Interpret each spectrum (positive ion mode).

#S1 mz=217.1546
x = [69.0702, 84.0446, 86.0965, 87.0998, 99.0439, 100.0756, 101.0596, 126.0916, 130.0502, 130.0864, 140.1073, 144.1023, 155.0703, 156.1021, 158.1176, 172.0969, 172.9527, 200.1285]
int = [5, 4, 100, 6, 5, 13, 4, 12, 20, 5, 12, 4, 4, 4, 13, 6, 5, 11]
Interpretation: Ion C10H21N2O3+, likely [M+H]+ of C10H20N2O3; structure open. (p = 0.83). Eluted at 91 s.
Peak assignments: 69.0702 C5H9+; 84.0446 C4H6NO+; 86.0965 C5H12N+; 99.0439 C5H7O2+; 100.0756 C5H10NO+; 101.0596 C5H9O2+; 126.0916 C7H12NO+; 130.0502 C5H8NO3+; 130.0864 C6H12NO2+; 140.1073 C8H14NO+; 144.1023 C7H14NO2+; 156.1021 C8H14NO2+; 158.1176 C8H16NO2+; 172.0969 C8H14NO3+; 200.1285 C10H18NO3+

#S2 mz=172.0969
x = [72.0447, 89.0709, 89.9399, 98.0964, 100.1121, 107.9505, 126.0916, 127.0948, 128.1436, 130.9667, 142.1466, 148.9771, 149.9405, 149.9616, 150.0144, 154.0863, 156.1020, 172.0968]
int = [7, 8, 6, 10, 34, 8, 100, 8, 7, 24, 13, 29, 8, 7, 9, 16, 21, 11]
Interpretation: Ion formula C8H14NO3+; adduct and structure open. (p = 0.98). Eluted at 93 s.
Peak assignments: 72.0447 C3H6NO+; 98.0964 C6H12N+; 100.1121 C6H14N+; 126.0916 C7H12NO+; 154.0863 C8H12NO2+; 172.0968 C8H14NO3+ precursor

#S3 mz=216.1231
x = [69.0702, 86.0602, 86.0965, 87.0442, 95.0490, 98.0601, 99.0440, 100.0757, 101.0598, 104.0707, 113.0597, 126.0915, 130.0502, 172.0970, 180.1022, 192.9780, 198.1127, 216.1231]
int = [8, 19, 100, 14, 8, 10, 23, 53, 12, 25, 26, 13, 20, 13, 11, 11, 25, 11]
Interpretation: Ion C10H18NO4+, likely [M+H]+ of C10H17NO4; structure open. (p = 0.94). Eluted at 93 s.
Peak assignments: 69.0702 C5H9+; 86.0602 C4H8NO+; 86.0965 C5H12N+; 87.0442 C4H7O2+; 95.0490 C6H7O+; 98.0601 C5H8NO+; 99.0440 C5H7O2+; 100.0757 C5H10NO+; 101.0598 C5H9O2+; 104.0707 C4H10NO2+; 113.0597 C6H9O2+; 126.0915 C7H12NO+; 130.0502 C5H8NO3+; 172.0970 C8H14NO3+; 180.1022 C10H14NO2+; 198.1127 C10H16NO3+; 216.1231 C10H18NO4+ precursor

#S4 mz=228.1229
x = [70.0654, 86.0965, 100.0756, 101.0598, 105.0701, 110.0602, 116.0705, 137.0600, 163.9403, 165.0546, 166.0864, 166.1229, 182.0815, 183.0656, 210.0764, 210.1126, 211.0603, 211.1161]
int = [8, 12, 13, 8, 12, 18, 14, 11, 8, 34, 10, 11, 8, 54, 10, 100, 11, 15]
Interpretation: Ion C11H18NO4+, likely [M+H]+ of C11H17NO4; structure open. (p = 0.87). Eluted at 93 s.
Peak assignments: 70.0654 C4H8N+; 86.0965 C5H12N+; 100.0756 C5H10NO+; 101.0598 C5H9O2+; 105.0701 C8H9+; 110.0602 C6H8NO+; 116.0705 C5H10NO2+; 137.0600 C8H9O2+; 165.0546 C9H9O3+; 166.0864 C9H12NO2+; 166.1229 C10H16NO+; 182.0815 C9H12NO3+; 183.0656 C9H11O4+; 210.1126 C11H16NO3+

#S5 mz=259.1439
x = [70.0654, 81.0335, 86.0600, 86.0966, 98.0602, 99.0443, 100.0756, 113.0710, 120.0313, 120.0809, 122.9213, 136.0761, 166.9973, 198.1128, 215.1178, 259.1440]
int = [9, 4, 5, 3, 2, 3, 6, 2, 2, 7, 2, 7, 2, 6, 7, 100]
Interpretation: Tentative composition C15H19N2O2+. (p = 0.89). Eluted at 94 s.
Peak assignments: 70.0654 C4H8N+; 81.0335 C5H5O+; 86.0600 C4H8NO+; 86.0966 C5H12N+; 98.0602 C5H8NO+; 99.0443 C5H7O2+; 100.0756 C5H10NO+; 113.0710 C5H9N2O+; 120.0313 C6H4N2O+•; 120.0809 C8H10N+; 136.0761 C8H10NO+; 215.1178 C13H15N2O+; 259.1440 C15H19N2O2+ precursor

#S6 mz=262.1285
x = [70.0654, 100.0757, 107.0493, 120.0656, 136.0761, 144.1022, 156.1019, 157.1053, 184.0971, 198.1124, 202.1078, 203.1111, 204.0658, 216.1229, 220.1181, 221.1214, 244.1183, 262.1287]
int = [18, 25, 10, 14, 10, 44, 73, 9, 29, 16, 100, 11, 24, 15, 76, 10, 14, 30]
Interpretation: Ion C11H20NO6+, likely [M+H]+ of C11H19NO6; structure open. (p = 0.97). Eluted at 97 s.
Peak assignments: 70.0654 C4H8N+; 100.0757 C5H10NO+; 107.0493 C7H7O+; 120.0656 C4H10NO3+; 136.0761 C8H10NO+; 144.1022 C7H14NO2+; 156.1019 C8H14NO2+; 184.0971 C9H14NO3+; 198.1124 C10H16NO3+; 202.1078 C9H16NO4+; 216.1229 C10H18NO4+; 220.1181 C9H18NO5+; 244.1183 C11H18NO5+; 262.1287 C11H20NO6+ precursor

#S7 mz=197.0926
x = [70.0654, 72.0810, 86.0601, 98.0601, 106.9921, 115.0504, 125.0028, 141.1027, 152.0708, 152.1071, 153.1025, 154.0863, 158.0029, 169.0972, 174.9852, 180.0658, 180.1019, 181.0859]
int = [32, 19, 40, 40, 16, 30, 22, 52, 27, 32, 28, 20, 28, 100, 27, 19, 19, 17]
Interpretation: Ion formula C9H13N2O3+; adduct and structure open. (p = 0.98). Eluted at 98 s.
Candidates for C9H14N2O4 [M+H-H2O]+, with the chance of each: 4-(4,4-dimethyl-2,5-dioxoimidazolidin-1-yl)butanoic acid, CC1(C)NC(=O)N(CCCC(=O)O)C1=O (0.11); something else (0.89)
Peak assignments: 70.0654 C4H8N+; 72.0810 C4H10N+; 86.0601 C4H8NO+; 98.0601 C5H8NO+; 115.0504 C4H7N2O2+; 141.1027 C7H13N2O+; 152.0708 C8H10NO2+; 153.1025 C8H13N2O+; 154.0863 C8H12NO2+; 169.0972 C8H13N2O2+; 180.0658 C9H10NO3+

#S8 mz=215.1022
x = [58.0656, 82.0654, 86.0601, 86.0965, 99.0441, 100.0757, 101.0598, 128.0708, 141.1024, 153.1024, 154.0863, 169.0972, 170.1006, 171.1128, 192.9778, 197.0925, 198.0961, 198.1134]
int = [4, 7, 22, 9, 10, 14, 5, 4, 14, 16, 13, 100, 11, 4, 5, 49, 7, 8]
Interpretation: Ion C9H15N2O4+, likely [M+H]+ of C9H14N2O4; structure open. (p = 0.95). Eluted at 99 s.
Peak assignments: 58.0656 C3H8N+; 82.0654 C5H8N+; 86.0601 C4H8NO+; 86.0965 C5H12N+; 99.0441 C5H7O2+; 100.0757 C5H10NO+; 101.0598 C5H9O2+; 128.0708 C6H10NO2+; 141.1024 C7H13N2O+; 153.1024 C8H13N2O+; 154.0863 C8H12NO2+; 169.0972 C8H13N2O2+; 171.1128 C8H15N2O2+; 197.0925 C9H13N2O3+
